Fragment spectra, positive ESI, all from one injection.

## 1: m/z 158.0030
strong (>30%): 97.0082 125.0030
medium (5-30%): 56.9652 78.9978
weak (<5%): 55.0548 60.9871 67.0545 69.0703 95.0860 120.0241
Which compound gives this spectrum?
No confident match or formula. Observed at 777 s.

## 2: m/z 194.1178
strong (>30%): 107.0497 [C7H7O+ (C4H9NO lost)] 109.9592 135.0444 [C8H7O2+ (C3H9N lost)]
medium (5-30%): 58.0656 [C3H8N+ (C8H8O2 lost)] 79.0546 [C6H7+ (C5H9NO2 lost)] 91.0544 [C7H7+ (C4H9NO2 lost)] 95.0490 [C6H7O+ (C5H9NO lost)] 108.9616 163.0401 194.1179 [C11H16NO2+ precursor]
What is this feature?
Likely formula C11H15NO2 ([M+H]+, ion C11H16NO2+). Observed at 792 s.

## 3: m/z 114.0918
strong (>30%): 55.0551 [C4H7+ (C2H5NO lost)] 69.0706 [C5H9+ (CH3NO lost)] 71.0298 73.0655 [C4H9O+ (C2H3N lost)] 79.0548 [C6H7+ (H2O + NH3 lost)] 91.0580 114.0918 [C6H12NO+ precursor]
medium (5-30%): 72.0811 [C4H10N+ (C2H2O lost)] 80.0345 96.0813 [C6H10N+ (H2O lost)]
Best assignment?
Ion formula C6H12NO+; adduct and structure open. Observed at 795 s.

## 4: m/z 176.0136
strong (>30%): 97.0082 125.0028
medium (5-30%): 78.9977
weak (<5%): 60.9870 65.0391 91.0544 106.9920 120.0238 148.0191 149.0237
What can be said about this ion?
Unknown. Observed at 800 s.

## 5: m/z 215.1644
strong (>30%): 55.0547 [C4H7+ (C8H16O3 lost)] 69.0707 [C5H9+ (C7H14O3 lost)] 97.0080 138.0344
medium (5-30%): 55.9350 57.0705 [C4H9+ (C8H14O3 lost)] 83.0493 [C5H7O+ (C7H16O2 lost)] 111.1172 [C8H15+ (C4H8O3 lost)] 155.0702 166.0295
What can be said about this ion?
Ion formula C12H23O3+; adduct and structure open. Observed at 802 s.

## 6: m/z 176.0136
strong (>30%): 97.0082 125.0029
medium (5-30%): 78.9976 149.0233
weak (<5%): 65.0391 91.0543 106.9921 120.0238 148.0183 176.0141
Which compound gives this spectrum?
No annotation. Observed at 822 s.

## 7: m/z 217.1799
strong (>30%): 55.0547 [C4H7+ (C8H18O3 lost)] 69.0707 [C5H9+ (C7H16O3 lost)] 97.0078 138.0340
medium (5-30%): 53.0028 [C3HO+ (C9H24O2 lost)] 55.9349 67.0546 [C5H7+ (C7H18O3 lost)] 83.0493 [C5H7O+ (C7H18O2 lost)] 111.1172 [C8H15+ (C4H10O3 lost)] 166.0300
What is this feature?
Likely formula C12H24O3 ([M+H]+, ion C12H25O3+). Observed at 824 s.
Possible structures for C12H24O3 [M+H]+ (probability): CC(C)C(=O)OCC(C)(C)C(O)C(C)C: 0.07; (1-hydroxy-2,2,4-trimethylpentan-3-yl) 2-methylpropanoate, CC(C)C(=O)OC(C(C)C)C(C)(C)CO: 0.04; not listed: 0.89

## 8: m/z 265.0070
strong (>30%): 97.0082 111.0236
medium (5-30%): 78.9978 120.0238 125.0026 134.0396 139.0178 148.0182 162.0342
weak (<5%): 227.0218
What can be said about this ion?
Not annotated. Observed at 825 s.

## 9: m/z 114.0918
strong (>30%): 55.0551 [C4H7+ (C2H5NO lost)] 69.0706 [C5H9+ (CH3NO lost)] 71.0298 114.0918 [C6H12NO+ precursor]
medium (5-30%): 67.0546 [C5H7+ (CH5NO lost)] 73.0656 [C4H9O+ (C2H3N lost)] 79.0546 [C6H7+ (H2O + NH3 lost)] 80.0352 91.0581 96.0811 [C6H10N+ (H2O lost)]
What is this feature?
Ion formula C6H12NO+; adduct and structure open. Observed at 828 s.

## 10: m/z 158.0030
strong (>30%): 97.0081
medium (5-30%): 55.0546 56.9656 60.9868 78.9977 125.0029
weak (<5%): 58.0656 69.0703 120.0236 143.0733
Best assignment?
Unassigned. Observed at 830 s.

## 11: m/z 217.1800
strong (>30%): 55.0551 [C4H7+ (C8H18O3 lost)] 69.0706 [C5H9+ (C7H16O3 lost)] 97.0083 138.0343
medium (5-30%): 53.0028 [C3HO+ (C9H24O2 lost)] 55.9349 72.9377 83.0495 [C5H7O+ (C7H18O2 lost)] 111.1171 [C8H15+ (C4H10O3 lost)] 166.0290
Best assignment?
Likely formula C12H24O3 ([M+H]+, ion C12H25O3+). Observed at 834 s.
Possible structures for C12H24O3 [M+H]+ (probability): CC(C)C(=O)OCC(C)(C)C(O)C(C)C: 0.07; (1-hydroxy-2,2,4-trimethylpentan-3-yl) 2-methylpropanoate, CC(C)C(=O)OC(C(C)C)C(C)(C)CO: 0.04; not listed: 0.89

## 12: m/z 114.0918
strong (>30%): 55.0551 [C4H7+ (C2H5NO lost)] 69.0706 [C5H9+ (CH3NO lost)] 71.0299 114.0918 [C6H12NO+ precursor]
medium (5-30%): 73.0654 [C4H9O+ (C2H3N lost)] 79.0549 [C6H7+ (H2O + NH3 lost)] 80.0351 91.0579 96.0809 [C6H10N+ (H2O lost)]
weak (<5%): 67.0547 [C5H7+ (CH5NO lost)]
Which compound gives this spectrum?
Ion formula C6H12NO+; adduct and structure open. Observed at 838 s.

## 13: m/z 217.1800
strong (>30%): 55.0547 [C4H7+ (C8H18O3 lost)] 69.0706 [C5H9+ (C7H16O3 lost)] 97.0078 138.0345 166.0293
medium (5-30%): 53.0028 [C3HO+ (C9H24O2 lost)] 55.9350 83.0491 [C5H7O+ (C7H18O2 lost)] 91.0544 [C7H7+ (C5H18O3 lost)] 111.1172 [C8H15+ (C4H10O3 lost)]
What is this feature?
Likely formula C12H24O3 ([M+H]+, ion C12H25O3+). Observed at 845 s.
Possible structures for C12H24O3 [M+H]+ (probability): CC(C)C(=O)OCC(C)(C)C(O)C(C)C: 0.07; (1-hydroxy-2,2,4-trimethylpentan-3-yl) 2-methylpropanoate, CC(C)C(=O)OC(C(C)C)C(C)(C)CO: 0.04; not listed: 0.89

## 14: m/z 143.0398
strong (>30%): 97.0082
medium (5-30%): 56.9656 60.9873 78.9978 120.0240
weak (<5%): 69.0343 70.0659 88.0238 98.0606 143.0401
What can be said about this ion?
Unknown. Observed at 852 s.

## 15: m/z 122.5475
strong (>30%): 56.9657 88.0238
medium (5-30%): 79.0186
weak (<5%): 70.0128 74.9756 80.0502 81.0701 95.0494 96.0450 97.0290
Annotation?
Not annotated. Observed at 859 s.

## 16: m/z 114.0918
strong (>30%): 55.0551 [C4H7+ (C2H5NO lost)] 69.0707 [C5H9+ (CH3NO lost)] 71.0298 91.0580 114.0918 [C6H12NO+ precursor]
medium (5-30%): 67.0547 [C5H7+ (CH5NO lost)] 72.0814 [C4H10N+ (C2H2O lost)] 73.0651 [C4H9O+ (C2H3N lost)] 79.0545 [C6H7+ (H2O + NH3 lost)] 80.0347
Best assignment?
Ion formula C6H12NO+; adduct and structure open. Observed at 860 s.

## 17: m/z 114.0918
strong (>30%): 55.0551 [C4H7+ (C2H5NO lost)] 69.0706 [C5H9+ (CH3NO lost)] 71.0299 80.0350 91.0580 114.0917 [C6H12NO+ precursor]
medium (5-30%): 70.0656 [C4H8N+ (C2H4O lost)] 73.0651 [C4H9O+ (C2H3N lost)] 79.0545 [C6H7+ (H2O + NH3 lost)] 96.0810 [C6H10N+ (H2O lost)]
Best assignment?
Ion formula C6H12NO+; adduct and structure open. Observed at 881 s.

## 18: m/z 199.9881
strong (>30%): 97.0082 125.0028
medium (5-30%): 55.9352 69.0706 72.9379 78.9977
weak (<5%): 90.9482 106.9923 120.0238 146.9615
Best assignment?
No annotation. Observed at 890 s.

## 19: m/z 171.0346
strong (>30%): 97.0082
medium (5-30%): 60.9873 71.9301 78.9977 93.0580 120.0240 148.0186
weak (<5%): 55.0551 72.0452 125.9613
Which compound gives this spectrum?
No annotation. Observed at 891 s.

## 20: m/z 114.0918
strong (>30%): 55.0551 [C4H7+ (C2H5NO lost)] 69.0707 [C5H9+ (CH3NO lost)] 91.0580 114.0918 [C6H12NO+ precursor]
medium (5-30%): 53.0027 [C3HO+ (C3H11N lost)] 71.0293 73.0650 [C4H9O+ (C2H3N lost)] 79.0545 [C6H7+ (H2O + NH3 lost)] 80.0345 96.0810 [C6H10N+ (H2O lost)]
What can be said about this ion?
Ion formula C6H12NO+; adduct and structure open. Observed at 892 s.

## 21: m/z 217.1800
strong (>30%): 55.0552 [C4H7+ (C8H18O3 lost)] 69.0707 [C5H9+ (C7H16O3 lost)] 97.0082 138.0345 166.0294
medium (5-30%): 55.9350 68.9435 83.0495 [C5H7O+ (C7H18O2 lost)] 91.0546 [C7H7+ (C5H18O3 lost)] 111.1171 [C8H15+ (C4H10O3 lost)]
Which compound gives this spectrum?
Likely formula C12H24O3 ([M+H]+, ion C12H25O3+). Observed at 900 s.
Possible structures for C12H24O3 [M+H]+ (probability): CC(C)C(=O)OCC(C)(C)C(O)C(C)C: 0.07; (1-hydroxy-2,2,4-trimethylpentan-3-yl) 2-methylpropanoate, CC(C)C(=O)OC(C(C)C)C(C)(C)CO: 0.04; not listed: 0.89

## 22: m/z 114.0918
strong (>30%): 55.0551 [C4H7+ (C2H5NO lost)] 69.0706 [C5H9+ (CH3NO lost)] 71.0299 73.0655 [C4H9O+ (C2H3N lost)] 91.0579 114.0918 [C6H12NO+ precursor]
medium (5-30%): 72.0810 [C4H10N+ (C2H2O lost)] 79.0545 [C6H7+ (H2O + NH3 lost)] 80.0347 96.0809 [C6H10N+ (H2O lost)]
Annotation?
Ion formula C6H12NO+; adduct and structure open. Observed at 902 s.

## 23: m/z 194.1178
strong (>30%): 107.0497 [C7H7O+ (C4H9NO lost)] 109.9590 135.0443 [C8H7O2+ (C3H9N lost)]
medium (5-30%): 53.0391 [C4H5+ (C7H11NO2 lost)] 58.0656 [C3H8N+ (C8H8O2 lost)] 79.0544 [C6H7+ (C5H9NO2 lost)] 107.9602 108.9615 163.0394 194.1175 [C11H16NO2+ precursor]
What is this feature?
Likely formula C11H15NO2 ([M+H]+, ion C11H16NO2+). Observed at 909 s.

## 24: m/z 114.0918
strong (>30%): 55.0551 [C4H7+ (C2H5NO lost)] 69.0707 [C5H9+ (CH3NO lost)] 71.0299 80.0351 91.0582 114.0918 [C6H12NO+ precursor]
medium (5-30%): 73.0656 [C4H9O+ (C2H3N lost)] 79.0544 [C6H7+ (H2O + NH3 lost)] 96.0809 [C6H10N+ (H2O lost)] 100.0246
Best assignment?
Ion formula C6H12NO+; adduct and structure open. Observed at 913 s.

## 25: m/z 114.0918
strong (>30%): 55.0551 [C4H7+ (C2H5NO lost)] 69.0707 [C5H9+ (CH3NO lost)] 71.0299 80.0351 91.0582 114.0918 [C6H12NO+ precursor]
medium (5-30%): 73.0656 [C4H9O+ (C2H3N lost)] 79.0545 [C6H7+ (H2O + NH3 lost)] 96.0810 [C6H10N+ (H2O lost)] 100.0246
Which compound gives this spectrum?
Ion formula C6H12NO+; adduct and structure open. Observed at 924 s.

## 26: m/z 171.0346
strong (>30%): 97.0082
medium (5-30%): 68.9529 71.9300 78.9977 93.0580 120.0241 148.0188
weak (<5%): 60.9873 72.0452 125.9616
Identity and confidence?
No confident match or formula. Observed at 954 s.

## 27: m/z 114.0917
strong (>30%): 55.0551 [C4H7+ (C2H5NO lost)] 69.0707 [C5H9+ (CH3NO lost)] 71.0298 80.0350 91.0578 114.0918 [C6H12NO+ precursor]
medium (5-30%): 72.0813 [C4H10N+ (C2H2O lost)] 73.0651 [C4H9O+ (C2H3N lost)] 79.0545 [C6H7+ (H2O + NH3 lost)] 96.0812 [C6H10N+ (H2O lost)]
Identity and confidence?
Ion formula C6H12NO+; adduct and structure open. Observed at 956 s.

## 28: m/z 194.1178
strong (>30%): 107.0496 [C7H7O+ (C4H9NO lost)] 109.9591 135.0443 [C8H7O2+ (C3H9N lost)] 194.1178 [C11H16NO2+ precursor]
medium (5-30%): 53.0392 [C4H5+ (C7H11NO2 lost)] 58.0655 [C3H8N+ (C8H8O2 lost)] 70.9422 79.0545 [C6H7+ (C5H9NO2 lost)] 95.0495 [C6H7O+ (C5H9NO lost)] 108.9613
Which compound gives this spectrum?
Likely formula C11H15NO2 ([M+H]+, ion C11H16NO2+). Observed at 961 s.

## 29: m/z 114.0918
strong (>30%): 55.0551 [C4H7+ (C2H5NO lost)] 69.0706 [C5H9+ (CH3NO lost)] 71.0298 80.0352 91.0581 114.0918 [C6H12NO+ precursor]
medium (5-30%): 72.0813 [C4H10N+ (C2H2O lost)] 73.0650 [C4H9O+ (C2H3N lost)] 79.0543 [C6H7+ (H2O + NH3 lost)] 96.0809 [C6H10N+ (H2O lost)]
Best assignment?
Ion formula C6H12NO+; adduct and structure open. Observed at 977 s.

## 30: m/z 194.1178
strong (>30%): 107.0495 [C7H7O+ (C4H9NO lost)] 109.9592 135.0442 [C8H7O2+ (C3H9N lost)]
medium (5-30%): 53.0391 [C4H5+ (C7H11NO2 lost)] 58.0655 [C3H8N+ (C8H8O2 lost)] 79.0544 [C6H7+ (C5H9NO2 lost)] 95.0494 [C6H7O+ (C5H9NO lost)] 108.9617 163.0390 194.1179 [C11H16NO2+ precursor]
Annotation?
Likely formula C11H15NO2 ([M+H]+, ion C11H16NO2+). Observed at 1004 s.

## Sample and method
Instrument: Thermo-Fisher Q-Orbitrap MS/MS
Preparation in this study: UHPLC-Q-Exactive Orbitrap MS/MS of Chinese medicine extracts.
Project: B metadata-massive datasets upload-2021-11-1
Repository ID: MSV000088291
